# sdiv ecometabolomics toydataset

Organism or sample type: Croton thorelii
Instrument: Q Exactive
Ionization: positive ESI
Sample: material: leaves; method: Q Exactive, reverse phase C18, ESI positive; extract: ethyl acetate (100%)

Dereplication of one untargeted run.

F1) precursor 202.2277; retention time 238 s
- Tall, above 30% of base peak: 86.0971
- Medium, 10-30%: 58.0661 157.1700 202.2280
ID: Ion formula C11H28N3+; adduct and structure open.
Candidates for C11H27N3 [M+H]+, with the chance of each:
  2,6,10-Trimethyl-2,6,10-triazaundecane, CN(C)CCCN(C)CCCN(C)C, p=0.51
  not listed, p=0.49
Peak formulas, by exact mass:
  58.0661 C3H8N+ (C8H20N2 lost)
  86.0971 C5H12N+ (C6H16N2 lost)
  157.1700 C9H21N2+ (C2H7N lost)
  202.2280 C11H28N3+ (precursor)

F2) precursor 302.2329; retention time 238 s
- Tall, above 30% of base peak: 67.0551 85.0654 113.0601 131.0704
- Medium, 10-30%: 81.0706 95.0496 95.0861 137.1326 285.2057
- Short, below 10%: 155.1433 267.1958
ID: C16H32NO4+; most likely C16H28O4 as [M+NH4]+. No structure assigned.
Peak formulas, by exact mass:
  67.0551 C5H7+
  81.0706 C6H9+
  85.0654 C5H9O+
  95.0496 C6H7O+
  95.0861 C7H11+
  113.0601 C6H9O2+ (C10H23NO2 lost)
  131.0704 C6H11O3+ (C10H21NO lost)
  137.1326 C10H17+ (C6H15NO4 lost)
  155.1433 C10H19O+ (C6H13NO3 lost)
  267.1958 C16H27O3+ (H2O + NH3 lost)

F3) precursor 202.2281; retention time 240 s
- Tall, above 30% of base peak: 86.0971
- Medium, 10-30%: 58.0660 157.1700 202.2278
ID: Ion formula C11H28N3+; adduct and structure open. Likely class: Organonitrogen compounds.
Candidates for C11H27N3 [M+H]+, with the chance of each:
  2,6,10-Trimethyl-2,6,10-triazaundecane, CN(C)CCCN(C)CCCN(C)C, p=0.51
  not listed, p=0.49
Peak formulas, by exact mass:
  58.0660 C3H8N+ (C8H20N2 lost)
  86.0971 C5H12N+ (C6H16N2 lost)
  157.1700 C9H21N2+ (C2H7N lost)
  202.2278 C11H28N3+ (precursor)

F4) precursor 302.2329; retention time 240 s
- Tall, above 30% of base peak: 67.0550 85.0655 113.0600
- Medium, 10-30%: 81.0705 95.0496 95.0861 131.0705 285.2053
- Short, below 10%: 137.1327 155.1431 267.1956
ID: Ion formula C16H32NO4+; adduct and structure open.
Peak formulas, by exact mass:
  67.0550 C5H7+
  81.0705 C6H9+
  85.0655 C5H9O+
  95.0496 C6H7O+
  95.0861 C7H11+
  113.0600 C6H9O2+ (C10H23NO2 lost)
  131.0705 C6H11O3+ (C10H21NO lost)
  137.1327 C10H17+ (C6H15NO4 lost)
  155.1431 C10H19O+ (C6H13NO3 lost)
  267.1956 C16H27O3+ (H2O + NH3 lost)

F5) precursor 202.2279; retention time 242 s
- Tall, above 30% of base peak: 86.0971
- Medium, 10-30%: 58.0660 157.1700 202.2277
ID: Ion formula C11H28N3+; adduct and structure open. Likely class: Organonitrogen compounds.
Candidates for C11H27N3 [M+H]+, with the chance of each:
  2,6,10-Trimethyl-2,6,10-triazaundecane, CN(C)CCCN(C)CCCN(C)C, p=0.51
  not listed, p=0.49
Peak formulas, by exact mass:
  58.0660 C3H8N+ (C8H20N2 lost)
  86.0971 C5H12N+ (C6H16N2 lost)
  157.1700 C9H21N2+ (C2H7N lost)
  202.2277 C11H28N3+ (precursor)

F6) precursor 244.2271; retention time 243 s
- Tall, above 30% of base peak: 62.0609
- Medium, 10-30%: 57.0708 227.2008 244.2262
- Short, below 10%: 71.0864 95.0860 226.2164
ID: Level 2: N-lauroylethanolamine | C14H29NO2 | [M+H]+ | CCCCCCCCCCCC(=O)NCCO In shorthand, NAE 12:0. Branching and double-bond position are not determined by this spectrum.
Peak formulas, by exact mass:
  57.0708 C4H9+ (C10H21NO2 lost)
  62.0609 C2H8NO+ (C12H22O lost)
  71.0864 C5H11+ (C9H19NO2 lost)
  95.0860 C7H11+ (C7H19NO2 lost)
  226.2164 C14H28NO+ (H2O lost)
  227.2008 C14H27O2+ (NH3 lost)
  244.2262 C14H30NO2+ (precursor)

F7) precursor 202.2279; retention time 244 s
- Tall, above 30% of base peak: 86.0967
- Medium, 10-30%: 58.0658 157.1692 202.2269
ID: Ion formula C11H28N3+; adduct and structure open.
Candidates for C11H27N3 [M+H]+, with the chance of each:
  2,6,10-Trimethyl-2,6,10-triazaundecane, CN(C)CCCN(C)CCCN(C)C, p=0.51
  not listed, p=0.49
Peak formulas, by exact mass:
  58.0658 C3H8N+ (C8H20N2 lost)
  86.0967 C5H12N+ (C6H16N2 lost)
  202.2269 C11H28N3+ (precursor)

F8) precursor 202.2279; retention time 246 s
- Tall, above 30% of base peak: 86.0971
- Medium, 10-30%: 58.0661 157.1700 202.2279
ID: Ion formula C11H28N3+; adduct and structure open.
Candidates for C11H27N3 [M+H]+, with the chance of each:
  2,6,10-Trimethyl-2,6,10-triazaundecane, CN(C)CCCN(C)CCCN(C)C, p=0.51
  not listed, p=0.49
Peak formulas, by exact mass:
  58.0661 C3H8N+ (C8H20N2 lost)
  86.0971 C5H12N+ (C6H16N2 lost)
  157.1700 C9H21N2+ (C2H7N lost)
  202.2279 C11H28N3+ (precursor)

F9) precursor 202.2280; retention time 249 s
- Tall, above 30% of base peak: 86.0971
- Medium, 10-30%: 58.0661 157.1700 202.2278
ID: Ion formula C11H28N3+; adduct and structure open. Likely class: Organonitrogen compounds.
Candidates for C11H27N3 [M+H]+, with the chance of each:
  2,6,10-Trimethyl-2,6,10-triazaundecane, CN(C)CCCN(C)CCCN(C)C, p=0.51
  not listed, p=0.49
Peak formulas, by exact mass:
  58.0661 C3H8N+ (C8H20N2 lost)
  86.0971 C5H12N+ (C6H16N2 lost)
  157.1700 C9H21N2+ (C2H7N lost)
  202.2278 C11H28N3+ (precursor)

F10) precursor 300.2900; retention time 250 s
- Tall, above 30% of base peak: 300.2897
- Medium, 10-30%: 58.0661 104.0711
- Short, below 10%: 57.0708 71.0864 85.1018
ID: Ion formula C18H38NO2+; adduct and structure open.
Candidates, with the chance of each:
  laurcetium, CCCCCCCCCCCC[N+](C)(C)CC(=O)OCC as [M]+, p=0.06
  carboxymethyl-dimethyl-tetradecylazanium, CCCCCCCCCCCCCC[N+](C)(C)CC(=O)O as [M+H]+, p=0.04
  not listed, p=0.90
Peak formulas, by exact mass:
  57.0708 C4H9+
  58.0661 C3H8N+
  71.0864 C5H11+
  85.1018 C6H13+
  104.0711 C4H10NO2+ (C14H28 lost)
  300.2897 C18H38NO2+ (precursor)

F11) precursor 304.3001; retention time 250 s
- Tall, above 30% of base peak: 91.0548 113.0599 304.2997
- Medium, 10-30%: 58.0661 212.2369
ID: [M]+ of C21H38N: Benzododecinium, CCCCCCCCCCCC[N+](C)(C)Cc1ccccc1, or an isomer much like it. Likely class: Benzene and substituted derivatives.
Candidates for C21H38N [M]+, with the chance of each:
  Benzododecinium, CCCCCCCCCCCC[N+](C)(C)Cc1ccccc1, p=0.98
  not listed, p=0.02
Peak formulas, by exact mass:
  58.0661 C3H8N+
  91.0548 C7H7+
  212.2369 C14H30N+ (C7H8 lost)
  304.2997 C21H38N+ (precursor)

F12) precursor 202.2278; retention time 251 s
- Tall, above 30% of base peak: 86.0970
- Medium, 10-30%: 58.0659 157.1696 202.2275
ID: Ion formula C11H28N3+; adduct and structure open.
Candidates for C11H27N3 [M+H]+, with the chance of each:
  2,6,10-Trimethyl-2,6,10-triazaundecane, CN(C)CCCN(C)CCCN(C)C, p=0.51
  not listed, p=0.49
Peak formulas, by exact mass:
  58.0659 C3H8N+ (C8H20N2 lost)
  86.0970 C5H12N+ (C6H16N2 lost)
  157.1696 C9H21N2+ (C2H7N lost)
  202.2275 C11H28N3+ (precursor)

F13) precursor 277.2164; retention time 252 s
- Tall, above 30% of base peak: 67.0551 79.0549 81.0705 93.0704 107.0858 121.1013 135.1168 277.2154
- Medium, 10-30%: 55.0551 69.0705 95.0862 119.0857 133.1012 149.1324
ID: C18H30O3, seen as [M+H-H2O]+: FA 18:3;O. (fatty acid).
Peak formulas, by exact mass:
  55.0551 C4H7+
  67.0551 C5H7+
  69.0705 C5H9+
  79.0549 C6H7+ (C12H22O2 lost)
  81.0705 C6H9+ (C12H20O2 lost)
  93.0704 C7H9+ (C11H20O2 lost)
  95.0862 C7H11+ (C11H18O2 lost)
  107.0858 C8H11+ (C10H18O2 lost)
  119.0857 C9H11+ (C9H18O2 lost)
  121.1013 C9H13+ (C9H16O2 lost)
  133.1012 C10H13+ (C8H16O2 lost)
  135.1168 C10H15+ (C8H14O2 lost)
  149.1324 C11H17+ (C7H12O2 lost)
  277.2154 C18H29O2+ (precursor)

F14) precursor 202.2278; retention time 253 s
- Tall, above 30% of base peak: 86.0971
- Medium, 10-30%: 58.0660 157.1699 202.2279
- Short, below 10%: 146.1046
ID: Ion formula C11H28N3+; adduct and structure open.
Candidates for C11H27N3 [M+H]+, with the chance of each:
  2,6,10-Trimethyl-2,6,10-triazaundecane, CN(C)CCCN(C)CCCN(C)C, p=0.51
  not listed, p=0.49
Peak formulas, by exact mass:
  58.0660 C3H8N+ (C8H20N2 lost)
  86.0971 C5H12N+ (C6H16N2 lost)
  157.1699 C9H21N2+ (C2H7N lost)
  202.2279 C11H28N3+ (precursor)

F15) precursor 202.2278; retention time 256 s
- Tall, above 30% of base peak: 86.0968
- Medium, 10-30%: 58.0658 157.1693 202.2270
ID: Ion formula C11H28N3+; adduct and structure open.
Candidates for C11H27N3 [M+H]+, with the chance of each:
  2,6,10-Trimethyl-2,6,10-triazaundecane, CN(C)CCCN(C)CCCN(C)C, p=0.51
  not listed, p=0.49
Peak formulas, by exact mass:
  58.0658 C3H8N+ (C8H20N2 lost)
  86.0968 C5H12N+ (C6H16N2 lost)
  202.2270 C11H28N3+ (precursor)

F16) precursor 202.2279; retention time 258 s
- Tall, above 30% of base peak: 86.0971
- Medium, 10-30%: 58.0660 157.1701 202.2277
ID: Ion formula C11H28N3+; adduct and structure open. Likely class: Organonitrogen compounds.
Candidates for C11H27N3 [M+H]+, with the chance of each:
  2,6,10-Trimethyl-2,6,10-triazaundecane, CN(C)CCCN(C)CCCN(C)C, p=0.51
  not listed, p=0.49
Peak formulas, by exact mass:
  58.0660 C3H8N+ (C8H20N2 lost)
  86.0971 C5H12N+ (C6H16N2 lost)
  157.1701 C9H21N2+ (C2H7N lost)
  202.2277 C11H28N3+ (precursor)

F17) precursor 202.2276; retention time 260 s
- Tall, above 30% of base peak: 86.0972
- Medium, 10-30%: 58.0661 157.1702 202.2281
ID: Ion formula C11H28N3+; adduct and structure open. Likely class: Organonitrogen compounds.
Candidates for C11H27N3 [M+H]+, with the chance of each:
  2,6,10-Trimethyl-2,6,10-triazaundecane, CN(C)CCCN(C)CCCN(C)C, p=0.51
  not listed, p=0.49
Peak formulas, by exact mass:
  58.0661 C3H8N+ (C8H20N2 lost)
  86.0972 C5H12N+ (C6H16N2 lost)
  157.1702 C9H21N2+ (C2H7N lost)
  202.2281 C11H28N3+ (precursor)

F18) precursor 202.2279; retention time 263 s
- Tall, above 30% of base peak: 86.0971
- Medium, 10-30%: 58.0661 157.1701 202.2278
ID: Ion formula C11H28N3+; adduct and structure open. Likely class: Organonitrogen compounds.
Candidates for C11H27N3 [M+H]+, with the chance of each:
  2,6,10-Trimethyl-2,6,10-triazaundecane, CN(C)CCCN(C)CCCN(C)C, p=0.51
  not listed, p=0.49
Peak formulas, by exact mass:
  58.0661 C3H8N+ (C8H20N2 lost)
  86.0971 C5H12N+ (C6H16N2 lost)
  157.1701 C9H21N2+ (C2H7N lost)
  202.2278 C11H28N3+ (precursor)

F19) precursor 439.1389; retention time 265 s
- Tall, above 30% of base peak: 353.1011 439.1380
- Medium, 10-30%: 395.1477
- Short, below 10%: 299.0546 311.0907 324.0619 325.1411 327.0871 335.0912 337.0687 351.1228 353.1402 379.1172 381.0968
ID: Not annotated.

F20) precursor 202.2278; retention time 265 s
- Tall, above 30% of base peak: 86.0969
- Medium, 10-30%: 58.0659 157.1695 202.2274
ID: Ion formula C11H28N3+; adduct and structure open. Likely class: Organonitrogen compounds.
Candidates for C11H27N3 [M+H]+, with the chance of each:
  2,6,10-Trimethyl-2,6,10-triazaundecane, CN(C)CCCN(C)CCCN(C)C, p=0.51
  not listed, p=0.49
Peak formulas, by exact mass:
  58.0659 C3H8N+ (C8H20N2 lost)
  86.0969 C5H12N+ (C6H16N2 lost)
  157.1695 C9H21N2+ (C2H7N lost)
  202.2274 C11H28N3+ (precursor)

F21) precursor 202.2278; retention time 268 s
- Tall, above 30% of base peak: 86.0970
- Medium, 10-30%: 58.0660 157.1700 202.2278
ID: Ion formula C11H28N3+; adduct and structure open. Likely class: Organonitrogen compounds.
Candidates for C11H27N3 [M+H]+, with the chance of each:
  2,6,10-Trimethyl-2,6,10-triazaundecane, CN(C)CCCN(C)CCCN(C)C, p=0.51
  not listed, p=0.49
Peak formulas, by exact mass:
  58.0660 C3H8N+ (C8H20N2 lost)
  86.0970 C5H12N+ (C6H16N2 lost)
  157.1700 C9H21N2+ (C2H7N lost)
  202.2278 C11H28N3+ (precursor)

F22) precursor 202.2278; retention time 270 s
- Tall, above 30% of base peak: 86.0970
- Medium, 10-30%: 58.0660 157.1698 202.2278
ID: Ion formula C11H28N3+; adduct and structure open. Likely class: Organonitrogen compounds.
Candidates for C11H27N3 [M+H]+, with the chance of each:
  2,6,10-Trimethyl-2,6,10-triazaundecane, CN(C)CCCN(C)CCCN(C)C, p=0.51
  not listed, p=0.49
Peak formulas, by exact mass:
  58.0660 C3H8N+ (C8H20N2 lost)
  86.0970 C5H12N+ (C6H16N2 lost)
  157.1698 C9H21N2+ (C2H7N lost)
  202.2278 C11H28N3+ (precursor)

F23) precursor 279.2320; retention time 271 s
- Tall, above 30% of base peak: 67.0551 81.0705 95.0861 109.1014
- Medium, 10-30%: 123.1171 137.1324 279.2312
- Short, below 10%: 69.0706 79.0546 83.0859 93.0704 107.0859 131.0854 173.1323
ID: Ion formula C18H31O2+; adduct and structure open. Likely class: Fatty Acyls.
Peak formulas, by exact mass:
  67.0551 C5H7+
  69.0706 C5H9+
  79.0546 C6H7+
  81.0705 C6H9+ (C12H22O2 lost)
  83.0859 C6H11+ (C12H20O2 lost)
  93.0704 C7H9+ (C11H22O2 lost)
  95.0861 C7H11+ (C11H20O2 lost)
  107.0859 C8H11+ (C10H20O2 lost)
  109.1014 C8H13+ (C10H18O2 lost)
  123.1171 C9H15+ (C9H16O2 lost)
  131.0854 C10H11+ (C8H20O2 lost)
  137.1324 C10H17+ (C8H14O2 lost)
  279.2312 C18H31O2+ (precursor)

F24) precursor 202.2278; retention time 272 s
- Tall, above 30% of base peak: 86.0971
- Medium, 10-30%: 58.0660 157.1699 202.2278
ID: Ion formula C11H28N3+; adduct and structure open.
Candidates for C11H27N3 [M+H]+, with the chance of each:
  2,6,10-Trimethyl-2,6,10-triazaundecane, CN(C)CCCN(C)CCCN(C)C, p=0.51
  not listed, p=0.49
Peak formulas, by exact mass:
  58.0660 C3H8N+ (C8H20N2 lost)
  86.0971 C5H12N+ (C6H16N2 lost)
  157.1699 C9H21N2+ (C2H7N lost)
  202.2278 C11H28N3+ (precursor)

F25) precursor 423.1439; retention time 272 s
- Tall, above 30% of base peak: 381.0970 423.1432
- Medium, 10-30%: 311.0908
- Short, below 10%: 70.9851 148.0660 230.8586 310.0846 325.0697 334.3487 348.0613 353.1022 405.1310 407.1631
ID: Unknown.

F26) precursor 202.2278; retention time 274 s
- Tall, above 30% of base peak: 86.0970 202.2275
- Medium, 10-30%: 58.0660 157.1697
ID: Ion formula C11H28N3+; adduct and structure open. Likely class: Organonitrogen compounds.
Candidates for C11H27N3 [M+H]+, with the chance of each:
  2,6,10-Trimethyl-2,6,10-triazaundecane, CN(C)CCCN(C)CCCN(C)C, p=0.51
  not listed, p=0.49
Peak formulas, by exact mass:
  58.0660 C3H8N+ (C8H20N2 lost)
  86.0970 C5H12N+ (C6H16N2 lost)
  157.1697 C9H21N2+ (C2H7N lost)
  202.2275 C11H28N3+ (precursor)

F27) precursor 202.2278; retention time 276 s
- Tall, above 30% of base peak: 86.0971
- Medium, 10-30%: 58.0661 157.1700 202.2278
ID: Ion formula C11H28N3+; adduct and structure open. Likely class: Organonitrogen compounds.
Candidates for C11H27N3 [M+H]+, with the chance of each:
  2,6,10-Trimethyl-2,6,10-triazaundecane, CN(C)CCCN(C)CCCN(C)C, p=0.51
  not listed, p=0.49
Peak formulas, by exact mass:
  58.0661 C3H8N+ (C8H20N2 lost)
  86.0971 C5H12N+ (C6H16N2 lost)
  157.1700 C9H21N2+ (C2H7N lost)
  202.2278 C11H28N3+ (precursor)

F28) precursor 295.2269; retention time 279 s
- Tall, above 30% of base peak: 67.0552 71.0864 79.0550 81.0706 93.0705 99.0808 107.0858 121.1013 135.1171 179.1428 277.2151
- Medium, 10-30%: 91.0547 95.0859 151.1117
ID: C18H31O3+; most likely C18H30O3 as [M+H]+. No structure assigned.
Peak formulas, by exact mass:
  67.0552 C5H7+
  71.0864 C5H11+
  79.0550 C6H7+
  81.0706 C6H9+
  91.0547 C7H7+
  93.0705 C7H9+
  95.0859 C7H11+
  99.0808 C6H11O+ (C12H20O2 lost)
  107.0858 C8H11+ (C10H20O3 lost)
  121.1013 C9H13+ (C9H18O3 lost)
  135.1171 C10H15+ (C8H16O3 lost)
  151.1117 C10H15O+ (C8H16O2 lost)
  179.1428 C12H19O+ (C6H12O2 lost)

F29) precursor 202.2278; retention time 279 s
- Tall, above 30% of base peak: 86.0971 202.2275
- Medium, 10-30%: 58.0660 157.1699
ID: Ion formula C11H28N3+; adduct and structure open. Likely class: Organonitrogen compounds.
Candidates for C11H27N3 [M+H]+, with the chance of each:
  2,6,10-Trimethyl-2,6,10-triazaundecane, CN(C)CCCN(C)CCCN(C)C, p=0.51
  not listed, p=0.49
Peak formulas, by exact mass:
  58.0660 C3H8N+ (C8H20N2 lost)
  86.0971 C5H12N+ (C6H16N2 lost)
  157.1699 C9H21N2+ (C2H7N lost)
  202.2275 C11H28N3+ (precursor)

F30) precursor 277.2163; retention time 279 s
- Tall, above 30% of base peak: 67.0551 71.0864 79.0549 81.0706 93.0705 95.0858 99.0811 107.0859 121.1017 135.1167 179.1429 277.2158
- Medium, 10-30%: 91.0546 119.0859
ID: Ion formula C18H29O2+; adduct and structure open.
Peak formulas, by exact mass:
  67.0551 C5H7+
  71.0864 C5H11+
  79.0549 C6H7+ (C12H22O2 lost)
  81.0706 C6H9+ (C12H20O2 lost)
  91.0546 C7H7+ (C11H22O2 lost)
  93.0705 C7H9+ (C11H20O2 lost)
  95.0858 C7H11+ (C11H18O2 lost)
  99.0811 C6H11O+ (C12H18O lost)
  107.0859 C8H11+ (C10H18O2 lost)
  119.0859 C9H11+ (C9H18O2 lost)
  121.1017 C9H13+ (C9H16O2 lost)
  135.1167 C10H15+ (C8H14O2 lost)
  179.1429 C12H19O+ (C6H10O lost)
  277.2158 C18H29O2+ (precursor)

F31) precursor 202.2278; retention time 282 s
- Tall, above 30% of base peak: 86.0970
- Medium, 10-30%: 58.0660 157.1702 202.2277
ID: Ion formula C11H28N3+; adduct and structure open. Likely class: Organonitrogen compounds.
Candidates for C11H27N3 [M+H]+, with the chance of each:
  2,6,10-Trimethyl-2,6,10-triazaundecane, CN(C)CCCN(C)CCCN(C)C, p=0.51
  not listed, p=0.49
Peak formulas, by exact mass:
  58.0660 C3H8N+ (C8H20N2 lost)
  86.0970 C5H12N+ (C6H16N2 lost)
  157.1702 C9H21N2+ (C2H7N lost)
  202.2277 C11H28N3+ (precursor)

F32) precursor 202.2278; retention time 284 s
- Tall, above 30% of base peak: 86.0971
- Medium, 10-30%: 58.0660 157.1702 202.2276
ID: Ion formula C11H28N3+; adduct and structure open. Likely class: Organonitrogen compounds.
Candidates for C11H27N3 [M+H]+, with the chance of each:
  2,6,10-Trimethyl-2,6,10-triazaundecane, CN(C)CCCN(C)CCCN(C)C, p=0.51
  not listed, p=0.49
Peak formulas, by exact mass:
  58.0660 C3H8N+ (C8H20N2 lost)
  86.0971 C5H12N+ (C6H16N2 lost)
  157.1702 C9H21N2+ (C2H7N lost)
  202.2276 C11H28N3+ (precursor)

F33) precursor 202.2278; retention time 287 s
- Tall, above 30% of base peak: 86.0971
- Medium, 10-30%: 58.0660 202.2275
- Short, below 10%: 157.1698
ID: Ion formula C11H28N3+; adduct and structure open. Likely class: Organonitrogen compounds.
Candidates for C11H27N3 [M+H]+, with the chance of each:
  2,6,10-Trimethyl-2,6,10-triazaundecane, CN(C)CCCN(C)CCCN(C)C, p=0.51
  not listed, p=0.49
Peak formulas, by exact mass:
  58.0660 C3H8N+ (C8H20N2 lost)
  86.0971 C5H12N+ (C6H16N2 lost)
  157.1698 C9H21N2+ (C2H7N lost)
  202.2275 C11H28N3+ (precursor)
